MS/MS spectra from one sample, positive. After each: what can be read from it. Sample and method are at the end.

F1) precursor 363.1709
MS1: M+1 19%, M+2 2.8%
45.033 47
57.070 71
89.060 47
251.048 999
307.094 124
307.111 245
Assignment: C20H28O4P+; most likely C20H27O4P as [M+H]+. No structure assigned. Class: Organic phosphoric acids and derivatives. It comes off at 0.4 min.
Candidates for C20H27O4P [M+H]+, with the chance of each: bis(4-tert-butylphenyl) hydrogen phosphate, CC(C)(C)c1ccc(OP(=O)(O)Oc2ccc(C(C)(C)C)cc2)cc1, p=46%; bis(2-tert-butylphenyl) hydrogen phosphate, CC(C)(C)c1ccccc1OP(=O)(O)Oc1ccccc1C(C)(C)C, p=5%; other, p=49%
Peaks: 45.033 = C2H5O+; 57.070 = C4H9+; 251.048 = C12H12O4P+ (C8H16 lost); 307.111 = C16H20O4P+ (C4H8 lost)

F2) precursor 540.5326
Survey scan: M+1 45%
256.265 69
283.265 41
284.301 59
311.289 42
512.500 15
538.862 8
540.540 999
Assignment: Ion formula C34H70NO3+; adduct and structure open. It comes off at 0.5 min.
Peaks: 256.265 = C16H34NO+; 283.265 = C18H35O2+; 512.500 = C32H66NO3+ (C2H4 lost); 540.540 = precursor

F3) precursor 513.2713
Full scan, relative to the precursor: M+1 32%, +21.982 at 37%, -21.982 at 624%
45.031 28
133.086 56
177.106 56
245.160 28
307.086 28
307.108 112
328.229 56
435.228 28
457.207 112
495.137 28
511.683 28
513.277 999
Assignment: C28H43NaO5P+; most likely C28H43O5P as [M+Na]+. No structure assigned. Another ion of the same compound would help confirm this. It comes off at 0.4 min.
Peaks: 457.207 = C24H35NaO5P+ (C4H8 lost); 513.277 = precursor

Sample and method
Organism: Homo sapiens
Instrument: ABI Sciex 6600 TripleTOF
Study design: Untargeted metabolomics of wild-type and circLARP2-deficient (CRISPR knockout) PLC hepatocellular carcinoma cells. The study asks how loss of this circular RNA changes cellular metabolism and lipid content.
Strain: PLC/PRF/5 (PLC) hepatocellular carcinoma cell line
Material: Cultured cells
Genotype: circLARP2 knockout
This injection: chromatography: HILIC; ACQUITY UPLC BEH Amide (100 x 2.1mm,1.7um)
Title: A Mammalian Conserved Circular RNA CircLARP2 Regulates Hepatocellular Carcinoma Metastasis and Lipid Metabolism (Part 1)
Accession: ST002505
